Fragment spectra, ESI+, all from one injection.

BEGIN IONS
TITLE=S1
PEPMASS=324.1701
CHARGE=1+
324.1698 100 precursor
307.1639 6
306.1586 45 C19H20N3O+
213.1236 4
212.1180 45 C13H14N3+
186.9471 4
182.0827 6 C12H10N2+•
164.0710 6 C9H10NO2+
152.0725 6
134.0612 8
120.0452 8 C7H6NO+
113.0602 4 C6H9O2+
84.0448 5 C4H6NO+
END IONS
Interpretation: Best ion formula, uncertain: C19H22N3O2+. Confidence 0.68. Retention time: 2.5 min.
Candidates for C19H21N3O2 [M+H]+, with the chance of each: O=C(Nc1ccc(N2CCc3ccccc32)cn1)C1CCOCC1: 10%; none of these: 90%

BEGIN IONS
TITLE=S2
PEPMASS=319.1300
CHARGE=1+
302.1048 6
301.1165 32 C16H17N2O4+
284.1125 21
283.1065 92 C16H15N2O3+
257.1043 14 C15H15NO3+•
256.0965 49 C15H14NO3+
255.1158 11
242.1031 13 C11H16NO5+
241.0966 100 C14H13N2O2+
241.0743 5
229.0969 20 C13H13N2O2+
226.0766 18
223.1657 3
213.1048 3
138.0562 3
55.0186 4
END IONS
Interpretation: C16H19N2O5+; most likely C16H18N2O5 as [M+H]+. No structure assigned. Confidence 0.99. Retention time: 2.5 min.
Candidates for C16H18N2O5 [M+H]+, with the chance of each: C=CC1=C(C)C(=O)NC1(O)C=C1NC(=O)C(CCC(=O)O)=C1C: 19%; C=CC1=C(C)C(=O)NC1=CC1(O)NC(=O)C(CCC(=O)O)=C1C: 8%; C=CC1=C(C)C(O)(C=C2NC(=O)C(CCC(=O)O)=C2C)NC1=O: 6%; none of these: 67%

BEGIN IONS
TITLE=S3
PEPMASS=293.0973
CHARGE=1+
247.0948 3
202.1093 2
161.0636 7
160.0603 100 C6H10NO4+ (*CCN(CC(=O)O)CC(=O)O)
143.0952 1
133.0695 4
132.0655 61 C5H10NO3+
123.1182 3
114.0550 6 C5H8NO2+
102.0919 1
102.0559 3 C4H8NO2+
88.0393 5 C3H6NO2+
86.0600 5 C4H8NO+
81.0704 1
74.0606 1
END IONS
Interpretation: [M+H]+, C10H16N2O8, O=C(O)CN(CCN(CC(=O)O)CC(=O)O)CC(=O)O, EDTA [level 2] Stereochemistry is not determined. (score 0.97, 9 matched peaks). Retention time: 2.7 min.

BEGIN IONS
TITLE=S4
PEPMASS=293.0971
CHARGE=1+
293.0973 11 precursor
247.0864 6
229.0742 9
161.0639 8
160.0603 100 C6H10NO4+ (*CCN(CC(=O)O)CC(=O)O)
140.1087 6
133.0706 4
132.0655 58 C5H10NO3+
123.1182 3
114.0562 7
102.0561 3
88.0400 4 C3H6NO2+
86.0600 5 C4H8NO+
81.0704 1
74.0607 2
72.0815 3
END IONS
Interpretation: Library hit: EDTA; C10H16N2O8; [M+H]+; O=C(O)CN(CCN(CC(=O)O)CC(=O)O)CC(=O)O. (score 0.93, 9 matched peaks). Retention time: 2.8 min.

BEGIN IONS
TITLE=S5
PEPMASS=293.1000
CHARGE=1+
293.1018 11
247.0947 2
193.1409 1
161.0640 6
160.0602 100 C6H10NO4+ (*CCN(CC(=O)O)CC(=O)O)
133.0703 4
132.0655 63 C5H10NO3+
114.0550 7 C5H8NO2+
102.0920 1
102.0556 2
88.0393 7 C3H6NO2+
86.0601 6 C4H8NO+
74.0607 4 C3H8NO+
END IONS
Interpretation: C10H16N2O8, seen as [M+H]+; assigned to EDTA, O=C(O)CN(CCN(CC(=O)O)CC(=O)O)CC(=O)O. Class: Carboxylic acids and derivatives. Confidence 0.93. Retention time: 3.0 min.
Candidates for C10H16N2O8 [M+H]+, with the chance of each: EDTA, O=C(O)CN(CCN(CC(=O)O)CC(=O)O)CC(=O)O: 93%; none of these: 7%

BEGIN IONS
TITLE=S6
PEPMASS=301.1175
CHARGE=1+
301.1215 11 precursor
284.1111 21
283.1065 100 C16H15N2O3+
283.0769 7
256.8846 3
256.1198 11 C15H16N2O2+•
255.1121 45 C15H15N2O2+
242.1040 10 C14H14N2O2+•
241.0966 72 C14H13N2O2+
240.0907 6
237.9102 4
237.1024 2
236.9227 2
227.1209 8
227.0814 2
226.0757 9
217.9597 8
213.1022 7 C13H13N2O+
212.9545 9
212.1119 2
212.0946 3
194.9437 16
155.0994 2
143.0744 4
141.1485 2
140.1432 16
123.1178 3
112.1001 2
102.0920 3
84.9603 2
63.9373 1
58.0655 28 C3H8N+
END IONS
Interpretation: C16H17N2O4+; most likely C16H16N2O4 as [M+H]+. No structure assigned. Confidence 0.95. Retention time: 3.0 min.

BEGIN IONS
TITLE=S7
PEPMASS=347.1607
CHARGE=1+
347.1595 26 precursor
329.2095 4
329.1490 2
316.1355 3
315.1327 11 C17H19N2O4+
311.1993 1
301.1541 4 C17H21N2O3+
297.1221 6 C17H17N2O3+
270.1310 1
269.1279 8 C16H17N2O2+
256.1164 1
255.1124 7 C15H15N2O2+
247.1447 2
240.0888 2
225.1632 1
217.1240 1
216.1210 18
215.1177 100 C13H15N2O+
187.1232 2
174.0907 3
149.1326 2
146.0964 2
101.0232 11 C4H5O3+
73.0286 3
55.0180 1
END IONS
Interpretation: C18H23N2O5+; most likely C18H22N2O5 as [M+H]+. No structure assigned. Confidence 0.90. Retention time: 3.1 min.

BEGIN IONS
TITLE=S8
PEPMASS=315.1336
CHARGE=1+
315.1376 27
299.1415 7
298.1269 8
297.1216 46 C17H17N2O3+
278.0532 5
269.1314 9
269.1047 6
256.1174 10
255.1124 100 C15H15N2O2+
250.9410 7
241.0959 7 C14H13N2O2+
240.0886 76 C14H12N2O2+•
232.9308 22
227.1199 7
207.9746 6
189.9643 6
153.1290 4
135.1188 7
121.1018 4 C9H13+
114.0386 5
109.1023 7
102.0922 7 C5H12NO+
86.0322 6
85.0283 71 C4H5O2+
83.0218 5
81.0704 6 C6H9+
72.9022 4
69.0708 5 C5H9+
65.9257 4
65.0294 4
60.0815 7 C3H10N+
END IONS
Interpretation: The ion is C17H19N2O4+. Confidence 0.96. Retention time: 3.3 min.
Candidates for C17H18N2O4 [M+H]+, with the chance of each: DMCM, CCc1c(C(=O)OC)ncc2[nH]c3cc(OC)c(OC)cc3c12: 13%; C=CC1=C(C)C(=Cc2[nH]c(C=O)c(CCC(=O)O)c2C)NC1=O: 4%; none of these: 83%

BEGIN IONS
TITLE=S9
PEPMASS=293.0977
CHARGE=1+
293.0973 11 precursor
258.9661 1
247.0947 2
243.7683 1
235.1330 2
229.9970 2
161.0654 7
160.0602 100 C6H10NO4+ (*CCN(CC(=O)O)CC(=O)O)
157.0508 1
136.0089 2
133.0701 3
132.0655 57 C5H10NO3+
128.9717 1
114.0561 6
102.0552 2 C4H8NO2+
98.0287 1
88.0399 7 C3H6NO2+
86.0607 5 C4H8NO+
84.9602 1
81.0704 1
74.0609 2
58.0657 1
END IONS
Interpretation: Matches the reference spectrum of EDTA. Formula C10H16N2O8, ion [M+H]+, structure O=C(O)CN(CCN(CC(=O)O)CC(=O)O)CC(=O)O. A positional isomer or stereoisomer could give the same spectrum. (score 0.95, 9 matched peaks). Retention time: 3.4 min.

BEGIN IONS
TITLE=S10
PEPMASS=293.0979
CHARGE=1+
293.0972 10 precursor
288.2143 1
268.2148 1
245.9098 1
229.9966 1
225.0479 2
215.0710 1
213.8133 1
161.0658 8
160.0603 100 C6H10NO4+ (*CCN(CC(=O)O)CC(=O)O)
136.0091 2
133.0705 3
132.0655 63 C5H10NO3+
114.0557 3 C5H8NO2+
102.0555 3 C4H8NO2+
90.9767 1
88.0398 3 C3H6NO2+
86.0608 7 C4H8NO+
81.0704 3
74.0605 2 C3H8NO+
60.0450 1 C2H6NO+
58.0656 2
57.9669 1
END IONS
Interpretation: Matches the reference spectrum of EDTA. Formula C10H16N2O8, ion [M+H]+, structure O=C(O)CN(CCN(CC(=O)O)CC(=O)O)CC(=O)O. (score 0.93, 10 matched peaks). Retention time: 3.5 min.

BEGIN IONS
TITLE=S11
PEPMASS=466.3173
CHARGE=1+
431.3065 28
430.2946 89
413.2871 25 C23H41O6+
412.2849 44 C26H38NO3+
356.2692 7
355.2620 37 C24H35O2+
338.2606 17 C24H34O+•
337.2510 55 C24H33O+
320.2505 15 C24H32+•
319.2412 37 C24H31+
227.1457 5
213.1672 4
211.1518 4
209.1346 7
199.1518 12
185.1345 6
177.1297 5
175.1492 5
173.1345 7
161.1323 28 C12H17+
159.1167 27 C12H15+
158.0832 17
157.1024 6
149.1344 6
147.1187 15
145.1023 6
135.1182 4
123.1176 4
121.1021 5
109.1018 4 C8H13+
107.0864 5 C8H11+
95.0860 5 C7H11+
85.0654 7 C5H9O+
81.0703 5 C6H9+
76.0394 100 C2H6NO2+
67.0550 4 C5H7+
END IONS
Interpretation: [M+H]+ of C26H43NO6. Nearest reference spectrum glycohyocholic acid, C1CC(C(C)CCC(=O)NCC(=O)O)C2(C)CCC3C(C(O)C(O)C4CC(O)CCC43C)C12; the fit is partial, so an isomer is as likely. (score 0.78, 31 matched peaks). Retention time: 3.7 min.

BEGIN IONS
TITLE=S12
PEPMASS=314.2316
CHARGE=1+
314.2320 25 precursor
297.1270 6
287.1423 7
286.1086 4
269.1313 3
268.1005 5
257.1761 1
255.1577 11 C14H23O4+
255.1166 7
250.9407 3
248.1581 2
232.9304 2
227.1203 6
215.1468 1
190.9887 1
174.0935 2
171.1395 4
153.1292 7
153.1185 1
144.1031 2
123.1181 2
102.0924 2
97.9496 1
95.8738 1
95.0861 1
93.0702 1
86.0321 2
85.0284 100 C4H5O2+
84.9604 2
69.0704 2
68.9323 1
60.0812 9 C3H10N+
END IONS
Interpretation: Fragments are those of a acylcarnitine. Mass fits CAR 10:1, C17H31NO4, as [M+H]+. Retention time: 3.7 min.

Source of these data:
Organism: Homo sapiens
Mass spectrometer: Q Exactive
Preparation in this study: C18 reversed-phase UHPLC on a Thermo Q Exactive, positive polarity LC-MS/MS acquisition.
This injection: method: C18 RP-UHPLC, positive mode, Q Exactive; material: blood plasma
Project: ONR HumanStudy
Tags: Sleep
Accession: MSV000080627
